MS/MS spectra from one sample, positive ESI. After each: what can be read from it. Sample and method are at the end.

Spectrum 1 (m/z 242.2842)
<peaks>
57.070: 2204 [C4H9+]
71.086: 1941 [C5H11+]
85.101: 1241 [C6H13+]
242.284: 9999 [C16H36N+ precursor]
</peaks>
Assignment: Composition C16H36N+; not identified further. Class: Organonitrogen compounds. Estimated probability 1.00. Elutes at 5.2 min.

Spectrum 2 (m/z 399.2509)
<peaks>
55.055: 1606 [C4H7+]
57.070: 3823 [C4H9+]
83.086: 1990 [C6H11+]
98.984: 781 [H4O4P+]
101.096: 2820 [C6H13O+]
125.000: 378 [C2H6O4P+]
143.010: 1058 [C2H8O5P+]
199.073: 8676 [C6H16O5P+]
299.161: 9867 [C12H28O6P+]
357.204: 428
358.151: 317
358.207: 3486
358.235: 980
399.251: 9999 [C18H40O7P+ precursor]
</peaks>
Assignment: [M+H]+ of Tri(butoxyethyl)phosphate (C18H39O7P); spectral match. CCCCOCCOP(=O)(OCCOCCCC)OCCOCCCC. (Organic acids and derivatives / Organic phosphoric acids and derivatives). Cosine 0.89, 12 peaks. Elutes at 5.3 min.

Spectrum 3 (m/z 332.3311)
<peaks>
58.066: 1164 [C3H8N+]
91.054: 2964 [C7H7+]
240.269: 1495 [C16H34N+ (C7H8 lost)]
332.331: 9999 [C23H42N+ precursor]
</peaks>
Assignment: [M]+ of C23H42N: Benzyl-dimethyl-tetradecylammonium, CCCCCCCCCCCCCC[N+](C)(C)Cc1ccccc1, or an isomer much like it. Class: Benzene and substituted derivatives. Estimated probability 0.97. Elutes at 5.3 min.
Chance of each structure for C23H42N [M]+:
- 0.97 Benzyl-dimethyl-tetradecylammonium, CCCCCCCCCCCCCC[N+](C)(C)Cc1ccccc1
- 0.03 none of these

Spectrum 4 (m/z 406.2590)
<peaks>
55.055: 481 [C4H7+]
57.070: 366 [C4H9+]
59.050: 355 [C3H7O+]
67.055: 1477 [C5H7+]
69.070: 4650 [C5H9+]
79.054: 258
81.070: 7050 [C6H9+]
83.049: 609 [C5H7O+]
83.086: 493 [C6H11+]
95.049: 605 [C6H7O+]
95.086: 620 [C7H11+]
99.044: 271
101.060: 2412 [C5H9O2+]
109.065: 672 [C7H9O+]
109.101: 312 [C8H13+]
123.117: 4318 [C9H15+]
151.112: 999 [C10H15O+]
164.144: 768 [C11H18N+]
169.122: 5170 [C10H17O2+]
238.144: 1179 [C13H20NO3+]
388.249: 223
406.259: 9999 [C23H36NO5+ precursor]
</peaks>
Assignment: Composition C23H36NO5+; not identified further. Estimated probability 0.93. Elutes at 5.4 min.

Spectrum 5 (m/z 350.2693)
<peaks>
71.086: 887 [C5H11+]
84.081: 5097 [C5H10N+]
99.081: 784 [C6H11O+]
182.154: 9999 [C11H20NO+]
320.258: 666 [C20H34NO2+ (CH2O lost)]
350.269: 5976 [C21H36NO3+ precursor]
</peaks>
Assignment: Composition C21H36NO3+; not identified further. Estimated probability 1.00. Elutes at 5.4 min.

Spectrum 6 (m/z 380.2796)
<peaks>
71.086: 396 [C5H11+]
81.070: 154
99.081: 203 [C6H11O+]
112.076: 266 [C6H10NO+]
166.159: 204 [C11H20N+]
169.122: 991 [C10H17O2+]
180.138: 1332 [C11H18NO+]
182.154: 5039 [C11H20NO+]
194.154: 333 [C12H20NO+]
212.165: 3896 [C12H22NO2+]
350.269: 551 [C21H36NO3+ (CH2O lost)]
362.269: 181
380.280: 9999 [C22H38NO4+ precursor]
</peaks>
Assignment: Composition C22H38NO4+; not identified further. Estimated probability 0.99. Elutes at 5.5 min.

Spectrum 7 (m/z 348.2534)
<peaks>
69.034: 366 [C4H5O+]
71.086: 225
81.070: 170
94.065: 209
110.060: 239 [C6H8NO+]
124.076: 333 [C7H10NO+]
134.096: 398 [C9H12N+]
138.091: 218
139.099: 264
150.128: 1236 [C10H16N+]
152.107: 218
152.143: 1010 [C10H18N+]
166.123: 474 [C10H16NO+]
180.138: 5654 [C11H18NO+]
181.122: 180
181.146: 323
182.154: 443 [C11H20NO+]
190.159: 1651 [C13H20N+]
192.138: 367 [C12H18NO+]
194.154: 1184 [C12H20NO+]
218.154: 1664 [C14H20NO+]
250.180: 204
251.164: 170
318.242: 275 [C20H32NO2+ (CH2O lost)]
320.258: 172
330.242: 229 [C21H32NO2+ (H2O lost)]
348.253: 9999 [C21H34NO3+ precursor]
</peaks>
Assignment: Composition C21H34NO3+; not identified further. Estimated probability 0.97. Elutes at 5.5 min.

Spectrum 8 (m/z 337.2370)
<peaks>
55.055: 370
67.055: 482 [C5H7+]
69.034: 407 [C4H5O+]
69.070: 856 [C5H9+]
71.086: 1674 [C5H11+]
81.070: 1306 [C6H9+]
83.086: 441 [C6H11+]
85.028: 403 [C4H5O2+]
85.065: 406 [C5H9O+]
95.086: 1400 [C7H11+]
97.065: 337
97.101: 357
99.080: 1381 [C6H11O+]
107.086: 435 [C8H11+]
109.065: 568 [C7H9O+]
109.101: 880 [C8H13+]
123.117: 795 [C9H15+]
135.117: 316
139.075: 337
153.127: 360
167.107: 358
168.138: 919
169.122: 9999 [C10H17O2+]
170.149: 371
181.122: 1014 [C11H17O2+]
221.154: 457 [C14H21O2+]
291.193: 467
291.232: 485 [C19H31O2+ (CH2O2 lost)]
295.209: 569
319.227: 937 [C20H31O3+ (H2O lost)]
337.237: 3168 [C20H33O4+ precursor]
</peaks>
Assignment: Composition C20H33O4+; not identified further. Estimated probability 1.00. Elutes at 5.6 min.

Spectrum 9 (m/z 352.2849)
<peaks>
55.055: 158 [C4H7+]
57.070: 362 [C4H9+]
67.055: 261 [C5H7+]
69.070: 442 [C5H9+]
71.086: 464 [C5H11+]
81.070: 574 [C6H9+]
83.086: 267 [C6H11+]
95.086: 613 [C7H11+]
97.101: 205 [C7H13+]
99.080: 379 [C6H11O+]
109.101: 451 [C8H13+]
112.112: 278 [C7H14N+]
123.080: 199 [C8H11O+]
123.117: 232 [C9H15+]
126.128: 271 [C8H16N+]
142.123: 2268 [C8H16NO+]
144.138: 215 [C8H18NO+]
154.123: 347 [C9H16NO+]
156.138: 782 [C9H18NO+]
172.133: 345 [C9H18NO2+]
175.148: 199 [C13H19+]
181.159: 204 [C12H21O+]
182.154: 186 [C11H20NO+]
193.159: 299 [C13H21O+]
195.138: 227 [C12H19O2+]
196.141: 188
236.173: 168
292.235: 211
304.263: 959 [C20H34NO+ (CH4O2 lost)]
306.279: 175 [C20H36NO+ (CH2O2 lost)]
311.126: 148
311.255: 359
322.274: 672 [C20H36NO2+ (CH2O lost)]
334.274: 1847 [C21H36NO2+ (H2O lost)]
335.294: 659
352.285: 9999 [C21H38NO3+ precursor]
</peaks>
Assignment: Composition C21H38NO3+; not identified further. Estimated probability 1.00. Elutes at 5.6 min.

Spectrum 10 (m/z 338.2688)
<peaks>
55.055: 173 [C4H7+]
57.070: 163 [C4H9+]
67.055: 152 [C5H7+]
69.070: 781 [C5H9+]
71.086: 1882 [C5H11+]
81.070: 473 [C6H9+]
83.049: 115 [C5H7O+]
83.086: 296 [C6H11+]
93.070: 250 [C7H9+]
95.086: 593 [C7H11+]
97.065: 135 [C6H9O+]
97.101: 169 [C7H13+]
99.081: 1842 [C6H11O+]
107.086: 243 [C8H11+]
109.101: 260 [C8H13+]
111.081: 255 [C7H11O+]
111.117: 132 [C8H15+]
121.101: 104
135.117: 192 [C10H15+]
140.107: 125 [C8H14NO+]
149.133: 106
153.128: 645 [C10H17O+]
169.122: 303 [C10H17O2+]
169.146: 124
170.154: 112
182.126: 113
182.154: 554 [C11H20NO+]
186.149: 176 [C10H20NO2+]
208.170: 309 [C13H22NO+]
240.196: 2815 [C14H26NO2+ (C6H10O lost)]
278.211: 120 [C17H28NO2+ (C3H8O lost)]
296.222: 549 [C17H30NO3+ (C3H6 lost)]
303.304: 135
320.258: 315 [C20H34NO2+ (H2O lost)]
321.315: 175
338.269: 9999 [C20H36NO3+ precursor]
</peaks>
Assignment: Composition C20H36NO3+; not identified further. Estimated probability 1.00. Elutes at 5.6 min.

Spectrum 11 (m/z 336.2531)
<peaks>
69.034: 3689 [C4H5O+]
111.080: 594 [C7H11O+]
139.075: 9999 [C8H11O2+]
168.138: 3545 [C10H18NO+]
181.122: 2209 [C11H17O2+]
238.180: 356
306.242: 397
318.243: 465 [C20H32NO2+ (H2O lost)]
336.253: 9853 [C20H34NO3+ precursor]
</peaks>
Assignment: Composition C20H34NO3+; not identified further. Estimated probability 1.00. Elutes at 5.7 min.

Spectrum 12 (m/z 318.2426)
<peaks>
69.034: 1886 [C4H5O+]
71.086: 220 [C5H11+]
95.086: 69
99.080: 106 [C6H11O+]
150.128: 76 [C10H16N+]
202.159: 68
203.143: 108 [C14H19O+]
204.139: 111 [C13H18NO+]
218.154: 102 [C14H20NO+]
220.170: 868 [C14H22NO+ (C6H10O lost)]
234.149: 68
236.165: 123 [C14H22NO2+ (C6H10 lost)]
248.165: 153 [C15H22NO2+ (C5H10 lost)]
248.201: 165 [C16H26NO+ (C4H6O lost)]
262.180: 125 [C16H24NO2+ (C4H8 lost)]
272.237: 71
277.177: 163
290.247: 314 [C19H32NO+ (CO lost)]
300.231: 230 [C20H30NO+ (H2O lost)]
301.216: 72
318.243: 9999 [C20H32NO2+ precursor]
</peaks>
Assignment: Ion C20H32NO2+, likely [M+H]+ of C20H31NO2; structure open. Estimated probability 0.72. Elutes at 5.7 min.

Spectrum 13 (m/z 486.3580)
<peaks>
71.086: 505 [C5H11+]
81.070: 228
99.081: 246 [C6H11O+]
100.112: 180
151.112: 204
168.139: 370 [C10H18NO+]
169.123: 265 [C10H17O2+]
180.139: 395 [C11H18NO+]
220.170: 287 [C14H22NO+]
244.170: 197
248.165: 303 [C15H22NO2+]
290.248: 298 [C19H32NO+]
300.232: 1371 [C20H30NO+]
311.294: 265 [C20H39O2+]
316.228: 196
318.243: 5961 [C20H32NO2+]
330.243: 369 [C21H32NO2+]
468.348: 542 [C30H46NO3+ (H2O lost)]
486.359: 9999 [C30H48NO4+ precursor]
</peaks>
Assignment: Composition C30H48NO4+; not identified further. Estimated probability 0.95. Elutes at 5.7 min.

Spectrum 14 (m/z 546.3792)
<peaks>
110.060: 488 [C6H8NO+]
124.076: 781 [C7H10NO+]
178.123: 369
180.138: 6762 [C11H18NO+]
210.149: 4946 [C12H20NO2+]
348.254: 6889 [C21H34NO3+]
378.264: 9999 [C22H36NO4+]
546.379: 5869 [C32H52NO6+ precursor]
</peaks>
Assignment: Composition C32H52NO6+; not identified further. Another ion of the same compound would help confirm this. Estimated probability 0.94. Elutes at 5.7 min.

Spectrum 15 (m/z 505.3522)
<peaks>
67.055: 210
69.034: 170
69.070: 172
71.086: 2340 [C5H11+]
81.070: 606 [C6H9+]
93.070: 165
95.049: 188
95.086: 348 [C7H11+]
99.044: 208
99.081: 1678 [C6H11O+]
109.065: 260 [C7H9O+]
109.101: 163
113.060: 290 [C6H9O2+]
123.117: 257 [C9H15+]
125.060: 220 [C7H9O2+]
133.101: 173
149.096: 167
151.112: 274 [C10H15O+]
169.122: 2065 [C10H17O2+]
180.138: 361
181.122: 5312 [C11H17O2+]
205.159: 717 [C14H21O+]
221.154: 266 [C14H21O2+]
303.231: 274 [C20H31O2+]
331.227: 326 [C21H31O3+]
337.237: 859 [C20H33O4+]
447.347: 258 [C28H47O4+ (C2H2O2 lost)]
459.347: 159
487.342: 337 [C30H47O5+ (H2O lost)]
505.353: 9999 [C30H49O6+ precursor]
</peaks>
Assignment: Composition C30H49O6+; not identified further. Estimated probability 1.00. Elutes at 5.8 min.

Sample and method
Species: Methylobacter tundripaludum
Mass spectrometer: Q-Exactive
Preparation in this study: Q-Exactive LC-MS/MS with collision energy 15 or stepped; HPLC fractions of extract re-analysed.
Method: stepped collision energy
Study: Methylobacter Natural Product Discovery
